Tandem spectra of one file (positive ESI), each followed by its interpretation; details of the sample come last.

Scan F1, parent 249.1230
109.0655 13
144.0807 63 C10H10N+
158.0963 126 C11H12N+ loss of C2H5NO3
160.0753 22 C10H10NO+ loss of C3H7NO2
170.0959 16
172.0995 103 C11H12N2+•
187.1229 435 C12H15N2+ loss of CH2O3
202.0859 81 C12H12NO2+ loss of CH5NO
203.1172 24 C12H15N2O+ loss of CH2O2
204.1022 15
204.1219 14
213.1025 62 C13H13N2O+ loss of 2 H2O
231.0747 23
231.1130 239 C13H15N2O2+ loss of H2O
231.1469 32
232.0959 21
232.1325 33
249.1232 999 precursor
Composition C13H17N2O3+; not identified further. RT = 109 s

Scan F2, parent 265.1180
95.0496 15 C6H7O+
131.0859 19 C10H11+
174.0791 17
175.0869 17 C10H11N2O+ loss of C3H6O3
179.0819 19 C9H11N2O2+ loss of C4H6O2
201.1026 24 C12H13N2O+ loss of CH2O2 + H2O
203.1185 27 C12H15N2O+ loss of CH2O3
204.1023 20 C12H14NO2+ loss of CH3NO2
219.1152 39
220.0969 30 C12H14NO3+ loss of CH3NO
221.1297 27
229.0984 50 C13H13N2O2+ loss of 2 H2O
237.1259 15
247.1081 263 C13H15N2O3+ loss of H2O
247.1444 56
248.0916 27 C13H14NO4+ loss of NH3
248.1287 16
265.1195 999 precursor
Composition C13H17N2O4+; not identified further. RT = 111 s

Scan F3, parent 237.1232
87.0447 49 C4H7O2+
99.0442 26 C5H7O2+
109.1012 40 C8H13+
120.0811 99 C8H10N+
138.0545 31 C7H8NO2+ loss of C5H9NO
151.0859 22 C8H11N2O+ loss of C4H6O2
163.0739 22
164.0704 23 C9H10NO2+ loss of C3H7NO
175.1237 46 C11H15N2+ loss of CH2O3
176.1063 23 C11H14NO+ loss of CH3NO2
178.0859 30 C10H12NO2+ loss of C2H5NO
191.1174 36 C11H15N2O+ loss of CH2O2
192.1015 30 C11H14NO2+ loss of CH3NO
209.1291 26 C11H17N2O2+ loss of CO
219.0761 55
219.1127 236 C12H15N2O2+ loss of H2O
220.0963 55 C12H14NO3+ loss of NH3
237.1231 999 precursor
Composition C12H17N2O3+; not identified further. RT = 112 s

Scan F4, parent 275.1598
86.0971 34
95.0498 35
112.0763 52 C6H10NO+
139.0866 999 C7H11N2O+
140.0710 51 C7H10NO2+
154.0862 273 C8H12NO2+
157.0978 33
163.0866 308 C9H11N2O+
181.0971 394 C9H13N2O2+ loss of C3H10O3
183.1130 79 C9H15N2O2+ loss of C3H8O3
201.1241 58 C9H17N2O3+ loss of C3H6O2
215.1388 90 C10H19N2O3+ loss of C2H4O2
217.1044 57
225.1236 29
233.1497 218 C10H21N2O4+ loss of C2H2O
257.1276 37
257.1510 51
275.1614 112 precursor
Composition C12H23N2O5+; not identified further. RT = 113 s

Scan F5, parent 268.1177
99.0444 65 C5H7O2+
111.0441 43 C6H7O2+
117.0548 42 C5H9O3+
162.0914 70 C10H12NO+
176.0710 43 C10H10NO2+ loss of C3H8O3
176.1067 125 C11H14NO+ loss of C2H4O4
194.0812 50 C10H12NO3+ loss of C3H6O2
204.1016 210 C12H14NO2+ loss of CH2O2 + H2O
206.1175 57 C12H16NO2+ loss of CH2O3
208.1327 80
222.1119 132 C12H16NO3+ loss of CH2O2
222.1491 50
223.1082 46
232.0961 161 C13H14NO3+ loss of 2 H2O
250.0694 42
250.1069 999 C13H16NO4+ loss of H2O
250.1451 84
268.1186 949 precursor
Likely formula C13H17NO5 ([M+H]+, ion C13H18NO5+). RT = 114 s

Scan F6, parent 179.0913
79.0546 58 C6H7+
87.0448 113 C4H7O2+ loss of C3H8O3
89.0602 999 C4H9O2+ loss of C3H6O3
91.0542 69
103.0387 69 C4H7O3+ loss of C3H8O2
105.0701 117
107.0701 68 C4H11O3+ loss of C3H4O2
117.0549 776 C5H9O3+ loss of C2H6O2
120.0523 62
133.0642 111
133.0853 75 C6H13O3+ loss of CH2O2
133.1013 146
138.0904 68
151.0960 60 C6H15O4+ loss of CO
161.0592 49
161.0708 54
161.0951 84
161.1070 70
Likely formula C7H14O5 ([M+H]+, ion C7H15O5+). RT = 117 s

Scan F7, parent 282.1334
149.0962 83 C10H13O+
151.0755 89 C9H11O2+
170.0814 42 C8H12NO3+
178.0860 128 C10H12NO2+
191.1069 41 C12H15O2+ loss of C2H5NO3
194.1175 104 C11H16NO2+ loss of C3H4O3
218.1175 46 C13H16NO2+ loss of CH2O2 + H2O
222.1120 44 C12H16NO3+ loss of C2H4O2
224.0920 101 C11H14NO4+ loss of C3H6O
236.0911 43 C12H14NO4+ loss of C2H6O
236.1278 273 C13H18NO3+ loss of CH2O2
240.1228 47 C12H18NO4+ loss of C2H2O
246.0765 38
264.0850 96
264.1216 118
264.1628 50
265.1189 63
282.1347 999 precursor
Likely formula C14H19NO5 ([M+H]+, ion C14H20NO5+). RT = 118 s.
Chance of each structure for C14H19NO5 [M+H]+: CC(=O)C=CC=C(C)C1CNC(C(=O)O)C1CC(=O)O (in silico) (22%); none of these (78%)

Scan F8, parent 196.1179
87.0444 72 C4H7O2+
89.0602 999 C4H9O2+
107.0707 81 C4H11O3+ loss of C3H7NO2
110.0602 53
117.0548 577 C5H9O3+ loss of C2H9NO2
133.0862 227 C6H13O3+ loss of CH5NO2
136.0757 135
136.1120 207
137.0598 80
150.0912 269
151.0965 774 C6H15O4+ loss of CH3NO
154.0860 51
160.0755 64
161.0805 150 C7H13O4+ loss of H2O + NH3
168.1015 67
178.0498 60
178.0860 585
179.0916 268
Likely formula C7H14O5 ([M+NH4]+, ion C7H18NO5+). RT = 118 s

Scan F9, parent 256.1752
87.0447 21
89.0602 999 C4H9O2+ (*CCOCCO)
107.0704 23
133.0860 647 C6H13O3+ (*CCOCCOCCO)
151.0964 54 C6H15O4+ (*OCCOCCOCCO)
177.1122 89 C8H17O4+ (*CCOCCOCCOCCO)
195.1226 52 C8H19O5+ (*OCCOCCOCCOCCO)
196.1329 24
238.1060 24
239.1489 689 C10H23O6+ loss of NH3
pentaethylene glycol, OCCOCCOCCOCCOCCO; C10H22O6, [M+NH4]+. No standard was run. Class: Organooxygen compounds. RT = 120 s.
Chance of each structure for C10H22O6 [M+NH4]+: pentaethylene glycol, OCCOCCOCCOCCOCCO (91%); none of these (9%)

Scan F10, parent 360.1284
86.0970 380
185.1654 370
189.0913 228 C12H13O2+
217.0861 214 C13H13O3+
233.0805 370 C13H13O4+
235.0962 236 C13H15O4+
251.0915 216 C13H15O5+
261.0755 460 C14H13O5+ loss of CH9NO4
261.1117 317
279.0863 571 C14H15O6+ loss of CH7NO3
289.0710 228 C15H13O6+ loss of H9NO3
289.1071 305
297.0974 445 C14H17O7+ loss of CH5NO2
307.0815 539 C15H15O7+ loss of 2 H2O + NH3
307.1176 479
325.0916 999 C15H17O8+ loss of H2O + NH3
325.1288 393
343.0992 400
Composition C15H22NO9+; not identified further. RT = 120 s

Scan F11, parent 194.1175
91.0548 163 C7H7+
94.0656 20 C6H8N+
102.0552 24 C4H8NO2+ loss of C7H8
105.0702 26 C8H9+ loss of C3H7NO2
134.0965 26 C9H12N+ loss of C2H4O2
135.0442 184 C8H7O2+ loss of C3H9N
135.1004 27
136.0869 25
147.1168 294
148.0755 52 C9H10NO+ loss of C2H6O
148.1120 242 C10H14N+ loss of CH2O2
152.0711 20 C8H10NO2+ loss of C3H6
159.1168 19
166.0861 113 C9H12NO2+ loss of C2H4
176.0704 105
176.1070 334 C11H14NO+ loss of H2O
177.1134 19
194.1176 999 precursor
Composition C11H16NO2+; not identified further. RT = 121 s

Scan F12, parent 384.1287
136.0619 67
162.0772 120 C6H12NO4+
234.0625 88
252.0726 999 C8H14NO8+
275.0936 64
285.1118 62
302.1030 67 C16H16NO5+ loss of CH6O4
303.0883 126
320.1148 68
321.0985 102
331.0822 64 C17H15O7+ loss of 2 H2O + NH3
331.1183 81
348.1092 97 C17H18NO7+ loss of 2 H2O
349.0941 197
349.1329 93
366.1169 182
367.1091 147
367.1458 104
Composition C17H22NO9+; not identified further. Another ion of the same compound would help confirm this. RT = 122 s

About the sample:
Source given for the study: environmental samples
Instrument: Q Exactive
Extract: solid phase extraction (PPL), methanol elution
Method: C18 reverse phase, Q Exactive
Setting: reef
Material: seawater dissolved organic matter
Depth (m): 10
Data set: DOM samples from Aruba 2019
Tags: dissolved organic matter
